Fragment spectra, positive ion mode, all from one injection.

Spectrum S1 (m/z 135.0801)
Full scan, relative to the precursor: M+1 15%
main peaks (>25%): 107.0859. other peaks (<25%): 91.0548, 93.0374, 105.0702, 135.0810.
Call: Composition C9H11O+; not identified further. Class: Benzene and substituted derivatives. Possibly formed in the source. Retention time: 49 s.
Assigned peaks: 91.0548: C7H7+; 105.0702: C8H9+; 107.0859: C8H11+; 135.0810: C9H11O+ (precursor)

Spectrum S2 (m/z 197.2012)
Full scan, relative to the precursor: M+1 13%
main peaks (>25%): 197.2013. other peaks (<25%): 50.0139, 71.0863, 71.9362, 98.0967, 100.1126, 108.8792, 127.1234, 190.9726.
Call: Composition C12H25N2+; not identified further. Retention time: 125 s.
Assigned peaks: 71.0863: C5H11+; 98.0967: C6H12N+; 100.1126: C6H14N+; 127.1234: C7H15N2+; 197.2013: C12H25N2+ (precursor)

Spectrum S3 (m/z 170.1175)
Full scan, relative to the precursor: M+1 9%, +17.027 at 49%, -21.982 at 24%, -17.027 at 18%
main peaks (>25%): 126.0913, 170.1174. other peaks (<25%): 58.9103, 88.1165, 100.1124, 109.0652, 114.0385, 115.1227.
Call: Composition C9H16NO2+; not identified further. Retention time: 107 s.
Assigned peaks: 100.1124: C6H14N+; 109.0652: C7H9O+; 126.0913: C7H12NO+; 170.1174: C9H16NO2+ (precursor)

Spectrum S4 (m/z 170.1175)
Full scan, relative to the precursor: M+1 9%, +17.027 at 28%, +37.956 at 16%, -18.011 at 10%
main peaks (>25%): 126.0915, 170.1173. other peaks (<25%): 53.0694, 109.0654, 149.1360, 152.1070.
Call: Composition C9H16NO2+; not identified further. Retention time: 62 s.
Assigned peaks: 109.0654: C7H9O+; 126.0915: C7H12NO+; 152.1070: C9H14NO+; 170.1173: C9H16NO2+ (precursor)

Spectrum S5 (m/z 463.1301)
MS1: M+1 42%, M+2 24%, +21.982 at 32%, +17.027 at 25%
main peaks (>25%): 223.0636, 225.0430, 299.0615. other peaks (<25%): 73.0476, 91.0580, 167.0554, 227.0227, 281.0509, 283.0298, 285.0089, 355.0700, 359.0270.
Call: Tentative composition C23H22F3N2O3S+. Class: Organooxygen compounds. Retention time: 117 s.
Assigned peaks: 91.0580: C4H11S+; 285.0089: C12H6F3NO2S+•; 299.0615: C16H13NO3S+•; 355.0700: C19H10F3N2O2+

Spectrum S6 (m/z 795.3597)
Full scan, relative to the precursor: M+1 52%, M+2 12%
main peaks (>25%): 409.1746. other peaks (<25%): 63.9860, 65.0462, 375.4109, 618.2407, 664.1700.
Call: Unknown. Retention time: 57 s.

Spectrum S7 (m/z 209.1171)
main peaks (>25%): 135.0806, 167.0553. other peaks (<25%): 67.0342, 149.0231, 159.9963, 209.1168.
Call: Composition C12H17O3+; not identified further. Retention time: 63 s.
Assigned peaks: 135.0806: C9H11O+; 209.1168: C12H17O3+ (precursor)

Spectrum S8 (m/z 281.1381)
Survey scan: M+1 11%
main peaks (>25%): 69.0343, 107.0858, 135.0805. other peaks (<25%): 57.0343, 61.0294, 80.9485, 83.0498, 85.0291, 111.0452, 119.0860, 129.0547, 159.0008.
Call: Composition C15H21O5+; not identified further. Retention time: 29 s.
Assigned peaks: 57.0343: C3H5O+; 61.0294: C2H5O2+; 69.0343: C4H5O+; 83.0498: C5H7O+; 85.0291: C4H5O2+; 107.0858: C8H11+; 111.0452: C6H7O2+; 119.0860: C9H11+; 129.0547: C6H9O3+; 135.0805: C9H11O+
Structure candidates for C15H22O6 [M+H-H2O]+, most likely first: Cc1ccc(C2OC(CO)C(O)C(C(O)CO)O2)cc1C 27%; Cc1ccc(C2OCC(O)C(C(O)C(O)CO)O2)cc1C 9%; Cc1ccc(C2OCC(O)C(C(O)C(O)CO)O2)c(C)c1 7%; something else 57%

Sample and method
Organism or sample type: Homo sapiens
Mass spectrometer: Thermo Scientific Q Exactive Orbitrap
Run details: material: cerebrospinal fluid; treatment: intracerebroventricular transplantation of allogeneic neural stem cells; method: lipidomics positive mode; time: run-in end (before transplantation); clinical group: secondary progressive multiple sclerosis; time group: REND
Study: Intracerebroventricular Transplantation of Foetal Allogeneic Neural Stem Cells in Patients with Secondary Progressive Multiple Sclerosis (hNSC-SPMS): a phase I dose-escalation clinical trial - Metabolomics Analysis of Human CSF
